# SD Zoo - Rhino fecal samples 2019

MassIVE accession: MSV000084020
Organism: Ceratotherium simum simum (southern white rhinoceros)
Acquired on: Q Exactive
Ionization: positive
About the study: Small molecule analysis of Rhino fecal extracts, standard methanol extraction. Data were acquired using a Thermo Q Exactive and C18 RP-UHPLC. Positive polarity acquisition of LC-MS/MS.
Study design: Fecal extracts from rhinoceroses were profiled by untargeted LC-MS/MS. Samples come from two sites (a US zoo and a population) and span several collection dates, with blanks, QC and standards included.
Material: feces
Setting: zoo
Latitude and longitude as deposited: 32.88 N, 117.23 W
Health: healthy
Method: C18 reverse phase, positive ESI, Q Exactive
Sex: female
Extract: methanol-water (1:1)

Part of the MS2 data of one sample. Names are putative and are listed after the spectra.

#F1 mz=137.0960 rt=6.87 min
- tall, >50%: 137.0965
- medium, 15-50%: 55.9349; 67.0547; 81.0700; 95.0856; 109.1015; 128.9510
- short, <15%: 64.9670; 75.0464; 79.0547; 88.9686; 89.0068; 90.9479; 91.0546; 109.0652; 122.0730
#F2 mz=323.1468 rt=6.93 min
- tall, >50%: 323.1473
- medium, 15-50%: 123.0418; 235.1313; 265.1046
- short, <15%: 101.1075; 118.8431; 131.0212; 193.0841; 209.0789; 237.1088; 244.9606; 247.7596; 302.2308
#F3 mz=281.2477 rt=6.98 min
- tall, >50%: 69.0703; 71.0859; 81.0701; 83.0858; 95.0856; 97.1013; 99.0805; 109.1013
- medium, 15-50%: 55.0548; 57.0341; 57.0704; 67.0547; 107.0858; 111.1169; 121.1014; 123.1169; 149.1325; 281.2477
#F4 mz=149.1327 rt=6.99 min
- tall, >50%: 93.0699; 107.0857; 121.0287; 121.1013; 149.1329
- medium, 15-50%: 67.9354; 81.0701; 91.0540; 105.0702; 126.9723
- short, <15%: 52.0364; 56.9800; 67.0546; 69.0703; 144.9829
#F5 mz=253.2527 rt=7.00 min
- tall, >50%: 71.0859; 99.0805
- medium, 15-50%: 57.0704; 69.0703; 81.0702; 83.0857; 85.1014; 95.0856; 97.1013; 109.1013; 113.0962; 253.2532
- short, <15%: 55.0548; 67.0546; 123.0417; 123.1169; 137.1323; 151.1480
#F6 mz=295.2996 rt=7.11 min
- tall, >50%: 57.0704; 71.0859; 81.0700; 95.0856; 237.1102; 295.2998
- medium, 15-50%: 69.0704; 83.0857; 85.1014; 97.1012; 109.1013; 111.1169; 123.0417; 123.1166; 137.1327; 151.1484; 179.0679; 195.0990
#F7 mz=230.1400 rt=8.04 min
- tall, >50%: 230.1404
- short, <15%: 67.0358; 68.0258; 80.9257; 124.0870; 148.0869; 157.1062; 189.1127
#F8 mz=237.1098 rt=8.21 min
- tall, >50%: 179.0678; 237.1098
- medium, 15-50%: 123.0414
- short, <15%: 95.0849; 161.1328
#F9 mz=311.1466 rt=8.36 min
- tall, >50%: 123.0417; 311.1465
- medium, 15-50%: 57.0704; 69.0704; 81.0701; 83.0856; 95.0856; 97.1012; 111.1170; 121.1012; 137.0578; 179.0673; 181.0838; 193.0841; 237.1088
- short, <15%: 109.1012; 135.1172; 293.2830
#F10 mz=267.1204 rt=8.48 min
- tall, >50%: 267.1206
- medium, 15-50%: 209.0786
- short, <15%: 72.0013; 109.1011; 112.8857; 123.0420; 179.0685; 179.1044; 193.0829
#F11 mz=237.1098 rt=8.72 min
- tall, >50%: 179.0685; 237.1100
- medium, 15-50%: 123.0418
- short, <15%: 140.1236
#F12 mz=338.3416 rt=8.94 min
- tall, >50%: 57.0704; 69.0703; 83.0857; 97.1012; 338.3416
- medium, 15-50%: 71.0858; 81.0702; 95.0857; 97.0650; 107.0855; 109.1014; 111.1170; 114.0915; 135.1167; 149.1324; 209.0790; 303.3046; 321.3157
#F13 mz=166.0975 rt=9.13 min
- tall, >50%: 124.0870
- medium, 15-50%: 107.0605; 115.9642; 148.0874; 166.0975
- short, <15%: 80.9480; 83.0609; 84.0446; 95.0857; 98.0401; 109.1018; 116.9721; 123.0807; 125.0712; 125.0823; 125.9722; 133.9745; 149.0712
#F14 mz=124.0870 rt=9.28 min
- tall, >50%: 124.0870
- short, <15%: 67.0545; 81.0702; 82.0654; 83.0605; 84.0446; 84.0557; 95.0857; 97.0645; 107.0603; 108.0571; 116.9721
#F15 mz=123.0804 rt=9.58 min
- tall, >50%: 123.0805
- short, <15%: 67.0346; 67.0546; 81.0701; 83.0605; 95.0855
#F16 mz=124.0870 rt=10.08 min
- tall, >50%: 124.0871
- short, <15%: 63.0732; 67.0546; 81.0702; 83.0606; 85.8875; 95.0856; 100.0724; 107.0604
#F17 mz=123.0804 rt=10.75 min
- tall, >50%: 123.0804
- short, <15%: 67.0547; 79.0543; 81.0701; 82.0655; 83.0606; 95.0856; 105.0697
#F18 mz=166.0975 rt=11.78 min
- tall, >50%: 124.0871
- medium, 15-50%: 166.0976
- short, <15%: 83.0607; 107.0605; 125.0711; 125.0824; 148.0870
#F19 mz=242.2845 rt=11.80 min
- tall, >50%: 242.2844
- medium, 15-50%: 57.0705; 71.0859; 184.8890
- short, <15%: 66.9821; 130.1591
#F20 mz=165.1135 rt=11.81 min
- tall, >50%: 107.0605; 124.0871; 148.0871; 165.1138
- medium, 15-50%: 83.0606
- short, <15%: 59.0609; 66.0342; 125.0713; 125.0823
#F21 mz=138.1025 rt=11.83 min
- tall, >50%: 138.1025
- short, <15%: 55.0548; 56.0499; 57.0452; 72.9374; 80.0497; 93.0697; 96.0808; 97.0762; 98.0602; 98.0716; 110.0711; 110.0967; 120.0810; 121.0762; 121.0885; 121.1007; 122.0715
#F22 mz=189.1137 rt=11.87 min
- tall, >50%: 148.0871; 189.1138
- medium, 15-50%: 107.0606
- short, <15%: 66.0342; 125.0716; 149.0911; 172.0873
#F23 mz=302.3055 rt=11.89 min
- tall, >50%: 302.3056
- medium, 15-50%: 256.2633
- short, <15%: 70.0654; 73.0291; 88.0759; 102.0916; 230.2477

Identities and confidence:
F1 (137.0960): Ion formula C9H13O+; adduct and structure open.
Annotated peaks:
67.0547 = C5H7+
79.0547 = C6H7+
81.0700 = C6H9+
91.0546 = C7H7+
95.0856 = C7H11+
109.0652 = C7H9O+
109.1015 = C8H13+
122.0730 = C8H10O+•
137.0965 = precursor
F2 (323.1468): Ion C15H24NaO6+, likely [M+Na]+ of C15H24O6; structure open.
Candidates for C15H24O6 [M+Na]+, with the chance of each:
C=CCOC1C(C2COC(C)(C)O2)OC2OC(C)(C)OC21 (6%)
C=CCC1(O)C(C2COC(C)(C)O2)OC2OC(C)(C)OC21 (6%)
C=CC1(O)C2OC(C)(C)OC2OC1(C)C1COC(C)(C)O1 (3%)
other (85%)
Annotated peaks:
123.0418 = C5H8NaO2+
193.0841 = C9H14NaO3+
209.0789 = C9H14NaO4+
235.1313 = C12H20NaO3+
265.1046 = C12H18NaO5+
323.1473 = precursor
F3 (281.2477): Ion formula C18H33O2+; adduct and structure open. Likely class: Fatty Acyls.
Annotated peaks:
55.0548 = C4H7+
57.0341 = C3H5O+
57.0704 = C4H9+
67.0547 = C5H7+
69.0703 = C5H9+
71.0859 = C5H11+
81.0701 = C6H9+
83.0858 = C6H11+
95.0856 = C7H11+
97.1013 = C7H13+
99.0805 = C6H11O+
107.0858 = C8H11+
109.1013 = C8H13+
111.1169 = C8H15+
121.1014 = C9H13+
123.1169 = C9H15+
149.1325 = C11H17+
281.2477 = precursor
F4 (149.1327): Ion formula C11H17+; adduct and structure open. Confidence 1.00.
Annotated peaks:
67.0546 = C5H7+
69.0703 = C5H9+
81.0701 = C6H9+
91.0540 = C7H7+
93.0699 = C7H9+
105.0702 = C8H9+
107.0857 = C8H11+
121.1013 = C9H13+
149.1329 = precursor
F5 (253.2527): Ion formula C17H33O+; adduct and structure open. Confidence 1.00.
Annotated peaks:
55.0548 = C4H7+
57.0704 = C4H9+
67.0546 = C5H7+
69.0703 = C5H9+
71.0859 = C5H11+
81.0702 = C6H9+
83.0857 = C6H11+
85.1014 = C6H13+
95.0856 = C7H11+
97.1013 = C7H13+
99.0805 = C6H11O+
109.1013 = C8H13+
113.0962 = C7H13O+
123.1169 = C9H15+
137.1323 = C10H17+
151.1480 = C11H19+
253.2532 = precursor
F6 (295.2996): Ion formula C20H39O+; adduct and structure open.
Annotated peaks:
57.0704 = C4H9+
69.0704 = C5H9+
71.0859 = C5H11+
81.0700 = C6H9+
83.0857 = C6H11+
85.1014 = C6H13+
95.0856 = C7H11+
97.1012 = C7H13+
109.1013 = C8H13+
111.1169 = C8H15+
123.1166 = C9H15+
137.1327 = C10H17+
151.1484 = C11H19+
295.2998 = precursor
F7 (230.1400): Ion formula C12H16N5+; adduct and structure open. Confidence 1.00.
Annotated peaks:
124.0870 = C6H10N3+
148.0869 = C8H10N3+
189.1127 = C10H13N4+
230.1404 = precursor
F8 (237.1098): Ion formula C11H18NaO4+; adduct and structure open. Confidence 0.96.
Candidates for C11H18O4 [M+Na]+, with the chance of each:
(2,2-dimethyl-1,3-dioxolan-4-yl)methyl 3-methylbut-3-enoate, C=C(C)CC(=O)OCC1COC(C)(C)O1 (7%)
diethyl 2-[(E)-but-2-en-2-yl]propanedioate, CC=C(C)C(C(=O)OCC)C(=O)OCC (4%)
CC=C(C)C(=O)OCC1COC(C)(C)O1 (3%)
other (86%)
Annotated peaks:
95.0849 = C7H11+
123.0414 = C5H8NaO2+
179.0678 = C8H12NaO3+
237.1098 = precursor
F9 (311.1466): Ion C14H24NaO6+, likely [M+Na]+ of C14H24O6; structure open.
Annotated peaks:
57.0704 = C4H9+
69.0704 = C5H9+
81.0701 = C6H9+
83.0856 = C6H11+
95.0856 = C7H11+
97.1012 = C7H13+
109.1012 = C8H13+
111.1170 = C8H15+
121.1012 = C9H13+
123.0417 = C5H8NaO2+
135.1172 = C10H15+
137.0578 = C6H10NaO2+
179.0673 = C8H12NaO3+
181.0838 = C8H14NaO3+
193.0841 = C9H14NaO3+
311.1465 = precursor
F10 (267.1204): Ion formula C12H20NaO5+; adduct and structure open.
Annotated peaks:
109.1011 = C8H13+
123.0420 = C5H8NaO2+
179.0685 = C8H12NaO3+
179.1044 = C9H16NaO2+
193.0829 = C9H14NaO3+
209.0786 = C9H14NaO4+
267.1206 = precursor
F11 (237.1098): Ion formula C11H18NaO4+; adduct and structure open.
Annotated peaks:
123.0418 = C5H8NaO2+
179.0685 = C8H12NaO3+
237.1100 = precursor
F12 (338.3416): FA 22:1 amide, C22H43NO, [M+H]+ (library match). Belongs to fatty acid amide.
Annotated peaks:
57.0704 = C4H9+
69.0703 = C5H9+
71.0858 = C5H11+
81.0702 = C6H9+
83.0857 = C6H11+
95.0857 = C7H11+
97.0650 = C6H9O+
97.1012 = C7H13+
107.0855 = C8H11+
109.1014 = C8H13+
111.1170 = C8H15+
114.0915 = C6H12NO+
135.1167 = C10H15+
149.1324 = C11H17+
303.3046 = C22H39+
321.3157 = C22H41O+
338.3416 = precursor
F13 (166.0975): Ion C8H12N3O+, likely [M+H]+ of C8H11N3O; structure open. Confidence 0.93.
Annotated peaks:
83.0609 = C4H7N2+
84.0446 = C4H6NO+
95.0857 = C7H11+
107.0605 = C6H7N2+
124.0870 = C6H10N3+
125.0712 = C6H9N2O+
148.0874 = C8H10N3+
149.0712 = C8H9N2O+
166.0975 = precursor
F14 (124.0870): Ion formula C6H10N3+; adduct and structure open. Likely class: Diazines. Confidence 1.00.
Annotated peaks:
67.0545 = C5H7+
82.0654 = C5H8N+
83.0605 = C4H7N2+
84.0557 = C3H6N3+
107.0603 = C6H7N2+
124.0870 = precursor
F15 (123.0804): Ion C8H11O+, likely [M+H]+ of C8H10O; structure open.
Candidates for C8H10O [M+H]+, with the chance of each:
2-Phenylethanol, OCCc1ccccc1 (17%)
4-Ethylphenol, CCc1ccc(O)cc1 (6%)
2,6-Xylenol, Cc1cccc(C)c1O (5%)
2-Methylbenzyl alcohol, Cc1ccccc1CO (4%)
3,4-Xylenol, Cc1ccc(O)cc1C (3%)
other (65%)
Annotated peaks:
67.0546 = C5H7+
81.0701 = C6H9+
95.0855 = C7H11+
123.0805 = precursor
F16 (124.0870): Ion formula C6H10N3+; adduct and structure open.
Annotated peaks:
67.0546 = C5H7+
83.0606 = C4H7N2+
107.0604 = C6H7N2+
124.0871 = precursor
F17 (123.0804): Ion C8H11O+, likely [M+H]+ of C8H10O; structure open.
Candidates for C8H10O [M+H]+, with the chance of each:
3,4-Xylenol, Cc1ccc(O)cc1C (8%)
2,6-Xylenol, Cc1cccc(C)c1O (6%)
4-Ethylphenol, CCc1ccc(O)cc1 (5%)
2,4-dimethylphenol, Cc1ccc(O)c(C)c1 (4%)
2,3-dimethylphenol, Cc1cccc(O)c1C (4%)
other (73%)
Annotated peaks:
67.0547 = C5H7+
79.0543 = C6H7+
81.0701 = C6H9+
95.0856 = C7H11+
105.0697 = C8H9+
123.0804 = precursor
F18 (166.0975): Ion formula C8H12N3O+; adduct and structure open.
Annotated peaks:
83.0607 = C4H7N2+
107.0605 = C6H7N2+
124.0871 = C6H10N3+
125.0711 = C6H9N2O+
148.0870 = C8H10N3+
166.0976 = precursor
F19 (242.2845): Ion formula C16H36N+; adduct and structure open. Likely class: Organonitrogen compounds. Confidence 1.00.
Annotated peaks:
57.0705 = C4H9+
71.0859 = C5H11+
130.1591 = C8H20N+
242.2844 = precursor
F20 (165.1135): Ion formula C8H13N4+; adduct and structure open.
Annotated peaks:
59.0609 = C2H7N2+
66.0342 = C4H4N+
83.0606 = C4H7N2+
107.0605 = C6H7N2+
124.0871 = C6H10N3+
125.0823 = C5H9N4+
148.0871 = C8H10N3+
165.1138 = precursor
F21 (138.1025): Ion formula C7H12N3+; adduct and structure open. Confidence 1.00.
Annotated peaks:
55.0548 = C4H7+
56.0499 = C3H6N+
57.0452 = C2H5N2+
80.0497 = C5H6N+
96.0808 = C6H10N+
97.0762 = C5H9N2+
98.0716 = C4H8N3+
110.0711 = C5H8N3+
121.0762 = C7H9N2+
122.0715 = C6H8N3+
138.1025 = precursor
F22 (189.1137): Ion formula C10H13N4+; adduct and structure open.
Annotated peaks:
66.0342 = C4H4N+
107.0606 = C6H7N2+
148.0871 = C8H10N3+
172.0873 = C10H10N3+
189.1138 = precursor
F23 (302.3055): Ion formula C18H40NO2+; adduct and structure open. Confidence 1.00.
Annotated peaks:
73.0291 = C3H5O2+
230.2477 = C14H32NO+
256.2633 = C16H34NO+
302.3056 = precursor
